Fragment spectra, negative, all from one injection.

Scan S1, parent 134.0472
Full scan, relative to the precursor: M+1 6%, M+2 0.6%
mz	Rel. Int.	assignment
41.0149	0.042
64.0049	0.056
65.0150	0.283	C3HN2- (C2H3N3 lost)
66.0113	0.042
68.0266	0.070
80.0290	0.028
92.0249	0.689	C4H2N3- (CH2N2 lost)
106.0326	0.028
107.0362	1.000	C4H3N4- (HCN lost)
134.0467	0.584	C5H4N5- precursor
Which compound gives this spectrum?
Adenine, C5H5N5, [M-H]-, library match (level 2). SMILES n1c[nH]c2ncnc(N)c12. Belongs to Imidazopyrimidines. It comes off at 155 s.

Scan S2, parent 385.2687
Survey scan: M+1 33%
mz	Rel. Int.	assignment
74.0220	0.168
87.0566	1.000	C3H7N2O-
111.0195	0.084	C4H3N2O2-
113.0646	0.084
209.1911	0.084	C14H25O- (C6H12N2O4 lost)
226.2197	0.084
266.2201	0.168
281.1495	0.084
297.2512	0.336
341.2464	0.336	C18H33N2O4- (C2H4O lost)
What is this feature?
Ion C20H37N2O5-, likely [M-H]- of C20H38N2O5; structure open. Class: Carboxylic acids and derivatives. It comes off at 172 s.

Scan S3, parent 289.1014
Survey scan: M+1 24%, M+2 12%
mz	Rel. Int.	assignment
61.9875	0.101
71.9906	0.068	C2H2NS-
74.0063	1.000	C2H4NS-
116.9249	0.034
117.0312	0.034
128.0488	0.034
158.0620	0.068	C10H8NO- (C5H9NOS lost)
162.0152	0.034
171.0611	0.101
192.0433	0.034
Which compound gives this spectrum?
The ion is C15H17N2O2S-. It comes off at 153 s.

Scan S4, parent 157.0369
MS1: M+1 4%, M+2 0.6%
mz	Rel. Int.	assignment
41.9980	1.000	CNO- cyanate
59.0236	0.049
71.0247	0.069	C2H3N2O- (C2H2N2O2 lost)
97.0024	0.197
114.0304	0.122	C3H4N3O2- (HNCO lost)
What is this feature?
C4H6N4O3, seen as [M-H]-. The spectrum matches Allantoin, NC(=O)NC1NC(=O)NC1=O (MSI level 2). Isomers are not excluded. (Azoles). It comes off at 178 s.

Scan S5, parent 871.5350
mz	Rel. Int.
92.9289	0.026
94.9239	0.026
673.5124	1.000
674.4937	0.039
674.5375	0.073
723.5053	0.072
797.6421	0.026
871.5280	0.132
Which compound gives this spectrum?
Unassigned. It comes off at 176 s.

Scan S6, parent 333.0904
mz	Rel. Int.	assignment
71.9930	0.029
74.0075	1.000	C2H4NS-
192.0511	0.086
Which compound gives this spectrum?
[M-H]- of C16H18N2O4S: Penicillin G, CC1(C)SC2C(NC(=O)Cc3ccccc3)C(=O)N2C1C(=O)O, or an isomer much like it. Class: Peptidomimetics. It comes off at 155 s.
Possible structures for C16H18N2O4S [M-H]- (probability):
Penicillin G, CC1(C)SC2C(NC(=O)Cc3ccccc3)C(=O)N2C1C(=O)O, p=90%
other, p=10%

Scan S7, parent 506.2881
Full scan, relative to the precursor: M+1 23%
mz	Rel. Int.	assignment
44.9993	0.090	CHO2-
140.0106	0.055	C2H7NO4P-
196.0363	0.025
242.0375	0.033
281.2462	1.000	C18H33O2-
282.2557	0.025
506.2870	0.028	C24H45NO8P- precursor
What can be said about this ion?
Ion C24H45NO8P-, likely [M-H]- of C24H46NO8P; structure open. Class: Glycerophospholipids. It comes off at 167 s.
Possible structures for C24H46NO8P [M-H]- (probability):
CCCCCCCCC=CCCCCCCCC(=O)OCC(COP(=O)(O)OCCN)OC=O (in silico), p=15%
CCCCCCCCC=CCCCCCCCC(=O)OC(COC=O)COP(=O)(O)OCCN (in silico), p=8%
other, p=77%

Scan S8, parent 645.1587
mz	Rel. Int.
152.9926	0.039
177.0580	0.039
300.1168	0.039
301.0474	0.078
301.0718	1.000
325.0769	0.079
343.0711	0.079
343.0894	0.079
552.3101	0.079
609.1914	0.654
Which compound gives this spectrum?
No confident match or formula. It comes off at 176 s.

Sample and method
Source: Homo sapiens
Instrument: ABI Sciex 6600 TripleTOF
Strain: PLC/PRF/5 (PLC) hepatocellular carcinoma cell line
Material: Cultured cells
Genotype: wild type
Sample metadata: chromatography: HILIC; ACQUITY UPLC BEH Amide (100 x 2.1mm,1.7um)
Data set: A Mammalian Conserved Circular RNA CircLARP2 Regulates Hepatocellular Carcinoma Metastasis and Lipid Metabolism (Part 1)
